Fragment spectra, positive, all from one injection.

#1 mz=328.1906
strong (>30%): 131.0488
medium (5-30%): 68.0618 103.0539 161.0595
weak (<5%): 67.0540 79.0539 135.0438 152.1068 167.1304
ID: The ion is C20H26NO3+. Likely class: Benzodioxoles. RT = 11.0 min.
Fragment ions: 103.0539 = C8H7+; 131.0488 = C9H7O+; 135.0438 = C8H7O2+; 161.0595 = C10H9O2+

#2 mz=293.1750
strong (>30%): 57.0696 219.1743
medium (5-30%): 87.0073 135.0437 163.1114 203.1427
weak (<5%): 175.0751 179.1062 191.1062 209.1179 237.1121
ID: Likely formula C17H24O4 ([M+H]+, ion C17H25O4+). RT = 11.2 min.
Possible structures for C17H24O4 [M+H]+ (probability): 3-(3,5-ditert-butyl-4-hydroxyphenyl)-2-oxopropanoic acid, CC(C)(C)c1cc(CC(=O)C(=O)O)cc(C(C)(C)C)c1O (0.48); something else (0.52)
Fragment ions: 57.0696 = C4H9+; 87.0073 = C3H3O3+; 135.0437 = C8H7O2+; 163.1114 = C11H15O+; 175.0751 = C11H11O2+; 203.1427 = C14H19O+ (C3H6O3 lost); 219.1743 = C15H23O+ (C2H2O3 lost)

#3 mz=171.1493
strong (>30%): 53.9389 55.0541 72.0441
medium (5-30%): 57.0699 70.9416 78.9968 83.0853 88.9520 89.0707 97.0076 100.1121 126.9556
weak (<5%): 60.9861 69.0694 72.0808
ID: Likely formula C9H18N2O ([M+H]+, ion C9H19N2O+). RT = 10.9 min.
Possible structures for C9H18N2O [M+H]+ (probability): 3-Cyclohexyl-1,1-dimethylurea, CN(C)C(=O)NC1CCCCC1 (0.10); N,N,4,4,6-pentamethyl-5,6-dihydro-1,3-oxazin-2-amine, CC1CC(C)(C)N=C(N(C)C)O1 (0.09); something else (0.81)
Fragment ions: 55.0541 = C4H7+; 57.0699 = C4H9+; 69.0694 = C5H9+; 72.0441 = C3H6NO+ (C6H13N lost); 83.0853 = C6H11+ (C3H8N2O lost); 89.0707 = C3H9N2O+ (C6H10 lost); 100.1121 = C6H14N+ (C3H5NO lost)

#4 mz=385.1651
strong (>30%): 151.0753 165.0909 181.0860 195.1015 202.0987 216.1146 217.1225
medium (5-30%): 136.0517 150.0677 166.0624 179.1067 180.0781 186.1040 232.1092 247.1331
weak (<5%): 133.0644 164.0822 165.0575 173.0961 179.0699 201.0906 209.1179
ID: Ion formula probably C22H25O6+. RT = 11.1 min.
Fragment ions: 151.0753 = C9H11O2+; 165.0909 = C10H13O2+; 166.0624 = C9H10O3+•; 173.0961 = C12H13O+; 179.1067 = C11H15O2+; 180.0781 = C10H12O3+•; 181.0860 = C10H13O3+; 186.1040 = C13H14O+•; 195.1015 = C11H15O3+; 202.0987 = C13H14O2+•; 216.1146 = C14H16O2+•; 217.1225 = C14H17O2+; 247.1331 = C15H19O3+

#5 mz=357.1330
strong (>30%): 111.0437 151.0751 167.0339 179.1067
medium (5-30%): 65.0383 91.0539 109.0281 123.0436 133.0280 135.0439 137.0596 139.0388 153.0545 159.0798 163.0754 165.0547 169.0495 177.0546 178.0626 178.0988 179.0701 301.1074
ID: Ion formula probably C20H21O6+. RT = 10.8 min.
Fragment ions: 65.0383 = C5H5+; 91.0539 = C7H7+; 109.0281 = C6H5O2+; 111.0437 = C6H7O2+; 123.0436 = C7H7O2+; 133.0280 = C8H5O2+; 135.0439 = C8H7O2+; 137.0596 = C8H9O2+; 139.0388 = C7H7O3+; 151.0751 = C9H11O2+; 153.0545 = C8H9O3+; 159.0798 = C11H11O+; 163.0754 = C10H11O2+; 165.0547 = C9H9O3+; 167.0339 = C8H7O4+; 169.0495 = C8H9O4+; 177.0546 = C10H9O3+; 178.0626 = C10H10O3+•; 178.0988 = C11H14O2+•; 179.0701 = C10H11O3+; 179.1067 = C11H15O2+; 301.1074 = C17H17O5+ (C3H4O lost)

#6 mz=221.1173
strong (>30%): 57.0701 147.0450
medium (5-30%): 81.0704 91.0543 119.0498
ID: Likely formula C13H16O3 ([M+H]+, ion C13H17O3+). RT = 11.0 min.
Possible structures for C13H16O3 [M+H]+ (probability): 3-(3-tert-butyl-4-hydroxyphenyl)prop-2-enoic acid, CC(C)(C)c1cc(C=CC(=O)O)ccc1O (0.14); 3-(5-tert-butyl-2-hydroxyphenyl)prop-2-enoic acid, CC(C)(C)c1ccc(O)c(C=CC(=O)O)c1 (0.06); something else (0.80)
Fragment ions: 57.0701 = C4H9+; 81.0704 = C6H9+; 91.0543 = C7H7+; 119.0498 = C8H7O+

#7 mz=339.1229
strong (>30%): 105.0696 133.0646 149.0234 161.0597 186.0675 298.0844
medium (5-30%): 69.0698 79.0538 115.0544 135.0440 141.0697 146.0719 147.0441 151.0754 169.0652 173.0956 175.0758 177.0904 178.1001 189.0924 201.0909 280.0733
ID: The ion is C20H19O5+. RT = 11.0 min.
Fragment ions: 69.0698 = C5H9+; 79.0538 = C6H7+; 105.0696 = C8H9+; 115.0544 = C9H7+; 133.0646 = C9H9O+; 135.0440 = C8H7O2+; 141.0697 = C11H9+; 147.0441 = C9H7O2+; 149.0234 = C8H5O3+; 151.0754 = C9H11O2+; 161.0597 = C10H9O2+; 169.0652 = C12H9O+; 173.0956 = C12H13O+; 175.0758 = C11H11O2+; 177.0904 = C11H13O2+; 186.0675 = C12H10O2+•; 201.0909 = C13H13O2+

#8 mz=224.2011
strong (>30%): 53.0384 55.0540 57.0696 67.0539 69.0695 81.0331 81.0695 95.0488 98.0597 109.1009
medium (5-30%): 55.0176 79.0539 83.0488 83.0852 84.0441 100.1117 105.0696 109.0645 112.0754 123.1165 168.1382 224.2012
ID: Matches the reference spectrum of Pellitorine. Formula C14H25NO, ion [M+H]+, structure CCCCCC=CC=CC(=O)NCC(C)C. Class: Lipids and lipid-like molecules / Fatty Acyls. RT = 11.2 min.
Fragment ions: 53.0384 = C4H5+; 55.0176 = C3H3O+; 55.0540 = C4H7+; 57.0696 = C4H9+; 67.0539 = C5H7+; 69.0695 = C5H9+; 79.0539 = C6H7+; 81.0331 = C5H5O+; 81.0695 = C6H9+; 83.0488 = C5H7O+; 83.0852 = C6H11+; 84.0441 = C4H6NO+; 95.0488 = C6H7O+; 98.0597 = C5H8NO+; 109.0645 = C7H9O+; 109.1009 = C8H13+; 123.1165 = C9H15+ from *C=CC=CCCCCC; 168.1382 = C10H18NO+ (C4H8 lost); 224.2012 = C14H26NO+ precursor

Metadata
Species: Piper
Instrument: Orbitrap ID-X
Preparation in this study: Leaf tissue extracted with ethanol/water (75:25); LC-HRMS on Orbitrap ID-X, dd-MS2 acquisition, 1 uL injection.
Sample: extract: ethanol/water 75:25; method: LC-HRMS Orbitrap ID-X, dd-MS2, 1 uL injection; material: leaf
Dataset: Piper Plants LC-HRMS Screening
Tags: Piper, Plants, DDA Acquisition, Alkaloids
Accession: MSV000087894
